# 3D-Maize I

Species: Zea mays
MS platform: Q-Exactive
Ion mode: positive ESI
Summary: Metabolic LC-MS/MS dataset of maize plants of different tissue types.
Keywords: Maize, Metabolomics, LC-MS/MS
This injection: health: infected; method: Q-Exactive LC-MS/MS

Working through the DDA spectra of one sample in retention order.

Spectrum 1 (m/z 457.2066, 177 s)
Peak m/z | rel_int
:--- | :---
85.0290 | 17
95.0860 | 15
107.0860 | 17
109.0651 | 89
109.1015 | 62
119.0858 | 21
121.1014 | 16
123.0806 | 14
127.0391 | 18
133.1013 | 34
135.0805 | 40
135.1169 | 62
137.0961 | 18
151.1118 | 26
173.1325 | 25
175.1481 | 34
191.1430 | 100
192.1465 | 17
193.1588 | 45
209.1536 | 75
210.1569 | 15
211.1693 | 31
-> Likely formula C22H32O10 ([M+H]+, ion C22H33O10+). Estimated probability 0.94.
Peaks:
211.1693: C13H23O2+
209.1536: C13H21O2+
193.1588: C13H21O+
191.1430: C13H19O+
175.1481: C13H19+
173.1325: C13H17+
151.1118: C10H15O+
137.0961: C9H13O+
135.1169: C10H15+
135.0805: C9H11O+
133.1013: C10H13+
127.0391: C6H7O3+
123.0806: C8H11O+
121.1014: C9H13+
119.0858: C9H11+
109.1015: C8H13+
109.0651: C7H9O+
107.0860: C8H11+
95.0860: C7H11+
85.0290: C4H5O2+
Ranked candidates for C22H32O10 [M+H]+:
CC1=CC(=O)CC(C)(C)C1C=CC(C)OC1OC(COC(=O)CC(=O)O)C(O)C(O)C1O (in silico) 17%
none of these 83%

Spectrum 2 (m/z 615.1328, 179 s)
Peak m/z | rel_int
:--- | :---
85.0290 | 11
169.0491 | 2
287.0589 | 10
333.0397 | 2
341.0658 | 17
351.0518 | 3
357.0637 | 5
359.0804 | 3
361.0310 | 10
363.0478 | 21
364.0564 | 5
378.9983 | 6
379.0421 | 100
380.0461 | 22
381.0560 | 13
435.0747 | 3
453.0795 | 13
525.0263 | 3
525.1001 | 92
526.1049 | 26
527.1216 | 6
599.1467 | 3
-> Likely formula C27H28O15 ([M+Na]+, ion C27H28NaO15+). This ion alone may not settle the call. Estimated probability 0.91.
Peaks:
527.1216: C26H23O12+ (loss of CH5NaO3)
525.1001: C24H22NaO12+ (loss of C3H6O3)
453.0795: C21H18NaO10+
379.0421: C18H12NaO8+
363.0478: C18H12NaO7+
361.0310: C18H10NaO7+
357.0637: C9H18NaO13+
341.0658: C18H13O7+
85.0290: C4H5O2+

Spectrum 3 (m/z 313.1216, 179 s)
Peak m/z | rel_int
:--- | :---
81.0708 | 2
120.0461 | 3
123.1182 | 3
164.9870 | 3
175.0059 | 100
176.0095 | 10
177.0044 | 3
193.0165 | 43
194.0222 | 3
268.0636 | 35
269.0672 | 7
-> Not annotated.

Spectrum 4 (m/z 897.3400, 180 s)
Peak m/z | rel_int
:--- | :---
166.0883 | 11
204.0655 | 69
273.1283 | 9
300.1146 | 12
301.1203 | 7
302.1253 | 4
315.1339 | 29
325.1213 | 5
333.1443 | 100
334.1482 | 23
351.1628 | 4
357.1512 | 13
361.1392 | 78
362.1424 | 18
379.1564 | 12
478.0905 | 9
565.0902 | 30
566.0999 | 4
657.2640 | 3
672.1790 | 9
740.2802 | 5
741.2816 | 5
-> Unassigned.

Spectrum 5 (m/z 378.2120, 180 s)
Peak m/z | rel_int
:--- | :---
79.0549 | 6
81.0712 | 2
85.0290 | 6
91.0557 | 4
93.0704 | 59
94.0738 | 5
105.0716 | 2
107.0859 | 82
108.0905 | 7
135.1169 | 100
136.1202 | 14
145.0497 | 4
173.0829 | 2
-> Likely formula C17H28O8 ([M+NH4]+, ion C17H32NO8+). Estimated probability 0.99.
Peaks:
145.0497: C6H9O4+
135.1169: C10H15+
107.0859: C8H11+
93.0704: C7H9+
85.0290: C4H5O2+
79.0549: C6H7+

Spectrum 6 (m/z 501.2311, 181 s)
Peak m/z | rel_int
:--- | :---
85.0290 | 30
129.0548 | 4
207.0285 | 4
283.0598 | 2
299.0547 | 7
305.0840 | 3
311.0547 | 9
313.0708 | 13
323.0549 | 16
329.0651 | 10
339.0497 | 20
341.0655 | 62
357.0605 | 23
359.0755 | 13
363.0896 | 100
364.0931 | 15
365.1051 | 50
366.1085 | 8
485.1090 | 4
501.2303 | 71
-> Likely formula C22H38O11 ([M+Na]+, ion C22H38NaO11+). Estimated probability 0.99.
Peaks:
501.2303: C22H38NaO11+ precursor
365.1051: C12H22NaO11+
363.0896: C12H20NaO11+
85.0290: C4H5O2+
Ranked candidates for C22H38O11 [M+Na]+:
C=CC(C)(CCC=C(C)C)OC1OC(COC2OC(CO)C(O)C(O)C2O)C(O)C(O)C1O (in silico) 9%
Jasminoside N, CC(C)=CCCC(C)=CCOC1OC(COC2OC(CO)C(O)C(O)C2O)C(O)C(O)C1O 6%
C=CC(C)(CCC=C(C)C)OC1OC(CO)C(OC2OC(CO)C(O)C(O)C2O)C(O)C1O 6%
none of these 79%

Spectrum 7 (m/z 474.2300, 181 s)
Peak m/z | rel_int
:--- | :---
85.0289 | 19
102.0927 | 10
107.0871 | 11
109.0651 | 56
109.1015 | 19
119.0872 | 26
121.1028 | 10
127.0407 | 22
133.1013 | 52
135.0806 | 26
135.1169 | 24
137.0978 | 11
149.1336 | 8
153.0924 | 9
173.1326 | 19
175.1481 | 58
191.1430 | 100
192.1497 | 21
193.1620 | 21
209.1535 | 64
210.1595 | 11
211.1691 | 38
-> Likely formula C22H32O10 ([M+NH4]+, ion C22H36NO10+). Estimated probability 0.93.
Peaks:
211.1691: C13H23O2+
209.1535: C13H21O2+
191.1430: C13H19O+
175.1481: C13H19+
173.1326: C13H17+
149.1336: C11H17+
135.1169: C10H15+
135.0806: C9H11O+
133.1013: C10H13+
109.1015: C8H13+
109.0651: C7H9O+
85.0289: C4H5O2+

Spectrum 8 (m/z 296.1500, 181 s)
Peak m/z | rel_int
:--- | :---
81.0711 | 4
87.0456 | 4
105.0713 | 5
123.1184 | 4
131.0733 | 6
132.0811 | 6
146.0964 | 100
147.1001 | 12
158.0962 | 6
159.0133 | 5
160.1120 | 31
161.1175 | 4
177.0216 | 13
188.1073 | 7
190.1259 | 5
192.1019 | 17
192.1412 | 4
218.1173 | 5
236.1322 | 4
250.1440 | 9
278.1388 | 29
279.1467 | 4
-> Best ion formula, uncertain: C15H22NO5+. Estimated probability 0.54.
Peaks:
278.1388: C15H20NO4+ (loss of H2O)
250.1440: C14H20NO3+ (loss of CH2O2)
218.1173: C13H16NO2+ (loss of C2H6O3)
192.1019: C11H14NO2+
188.1073: C12H14NO+
160.1120: C11H14N+
158.0962: C11H12N+
146.0964: C10H12N+
132.0811: C9H10N+
Ranked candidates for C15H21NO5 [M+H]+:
COCC(=O)N(c1c(C)cccc1CO)C(C)C(=O)OC 26%
none of these 74%

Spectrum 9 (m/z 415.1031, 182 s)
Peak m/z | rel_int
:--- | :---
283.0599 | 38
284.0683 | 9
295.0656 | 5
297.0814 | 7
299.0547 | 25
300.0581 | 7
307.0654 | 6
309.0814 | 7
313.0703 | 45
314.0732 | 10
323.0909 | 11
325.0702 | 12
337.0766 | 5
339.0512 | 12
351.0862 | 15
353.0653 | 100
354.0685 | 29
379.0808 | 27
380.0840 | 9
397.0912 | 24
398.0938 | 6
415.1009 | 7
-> The ion is C21H19O9+. Class: Flavonoids. May be an in-source fragment. Estimated probability 1.00.
Peaks:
415.1009: C21H19O9+ precursor
397.0912: C21H17O8+ (loss of H2O)
379.0808: C21H15O7+ (loss of 2 H2O)
353.0653: C19H13O7+ (loss of C2H6O2)
351.0862: C20H15O6+ (loss of CH2O2 + H2O)
339.0512: C18H11O7+ (loss of C3H8O2)
325.0702: C18H13O6+ (loss of C3H6O3)
323.0909: C19H15O5+ (loss of C2H4O4)
313.0703: C17H13O6+
299.0547: C16H11O6+
283.0599: C16H11O5+

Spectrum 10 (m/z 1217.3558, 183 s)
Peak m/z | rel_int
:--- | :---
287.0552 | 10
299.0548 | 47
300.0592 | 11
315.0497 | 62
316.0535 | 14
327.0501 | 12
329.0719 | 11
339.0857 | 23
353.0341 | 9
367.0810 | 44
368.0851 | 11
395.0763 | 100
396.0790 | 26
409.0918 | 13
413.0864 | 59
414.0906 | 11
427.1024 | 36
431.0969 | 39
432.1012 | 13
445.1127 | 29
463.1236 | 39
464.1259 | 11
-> The ion is C56H65O30+. Estimated probability 0.96.
Peaks:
463.1236: C22H23O11+
445.1127: C22H21O10+
431.0969: C21H19O10+
427.1024: C22H19O9+
413.0864: C21H17O9+
409.0918: C22H17O8+
395.0763: C21H15O8+
367.0810: C20H15O7+
353.0341: C11H13O13+
339.0857: C19H15O6+
329.0719: C10H17O12+
327.0501: C17H11O7+
315.0497: C16H11O7+
299.0548: C16H11O6+
287.0552: C15H11O6+

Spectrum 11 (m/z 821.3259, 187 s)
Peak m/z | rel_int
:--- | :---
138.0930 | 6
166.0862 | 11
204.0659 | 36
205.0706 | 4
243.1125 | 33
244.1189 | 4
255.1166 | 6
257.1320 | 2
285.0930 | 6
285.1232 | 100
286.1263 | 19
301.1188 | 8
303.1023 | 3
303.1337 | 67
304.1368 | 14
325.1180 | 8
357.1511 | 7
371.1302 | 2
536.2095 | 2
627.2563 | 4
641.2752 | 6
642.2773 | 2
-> Likely formula C41H48N4O14 ([M+H]+, ion C41H49N4O14+). Class: Tetrapyrroles and derivatives. Estimated probability 0.94.
Peaks:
627.2563: C32H39N2O11+
357.1511: C12H25N2O10+
325.1180: C18H17N2O4+
303.1337: C16H19N2O4+
301.1188: C16H17N2O4+
285.1232: C16H17N2O3+
255.1166: C20H15+
244.1189: C11H18NO5+
243.1125: C14H15N2O2+
204.0659: C11H10NO3+
166.0862: C9H12NO2+
Ranked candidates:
COC(=O)C1C(=O)c2c([nH]c(Cc3[nH]c(C=O)c(C)c3CCOC3OC(CO)C(O)C(O)C3O)c2C)C1c1[nH]c(C=C2NC(=O)C(C3CO3)=C2C)c(C)c1CCC(=O)O as [M+H]+ (in silico) 10%
Ep-PxB-2, COC(=O)C1C(=O)c2c([nH]c(Cc3[nH]c(C=O)c(C)c3CCOC3OC(CO)C(O)C(O)C3O)c2C)C1c1[nH]c(C=C2NC(=O)C(C(O)CO)=C2C)c(C)c1CCC(=O)O as [M+H-H2O]+ 4%
COC(=O)C1C(=O)c2c([nH]c(Cc3[nH]c(C=O)c(C)c3CCOC3OC(CO)C=C(O)C3O)c2C)C1c1[nH]c(C=C2NC(=O)C(C(O)CO)=C2C)c(C)c1CCC(=O)O as [M+H]+ (in silico) 3%
none of these 83%

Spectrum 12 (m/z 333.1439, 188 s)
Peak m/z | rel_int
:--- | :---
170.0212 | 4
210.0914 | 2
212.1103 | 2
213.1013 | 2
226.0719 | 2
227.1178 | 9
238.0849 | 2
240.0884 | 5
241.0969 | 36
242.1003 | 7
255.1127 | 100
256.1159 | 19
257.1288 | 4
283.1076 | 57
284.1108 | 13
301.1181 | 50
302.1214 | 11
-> Likely formula C17H20N2O5 ([M+H]+, ion C17H21N2O5+). Estimated probability 0.96.
Peaks:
301.1181: C16H17N2O4+ (loss of CH4O)
283.1076: C16H15N2O3+ (loss of CH6O2)
255.1127: C15H15N2O2+ (loss of C2H6O3)
241.0969: C14H13N2O2+ (loss of C3H8O3)
227.1178: C14H15N2O+
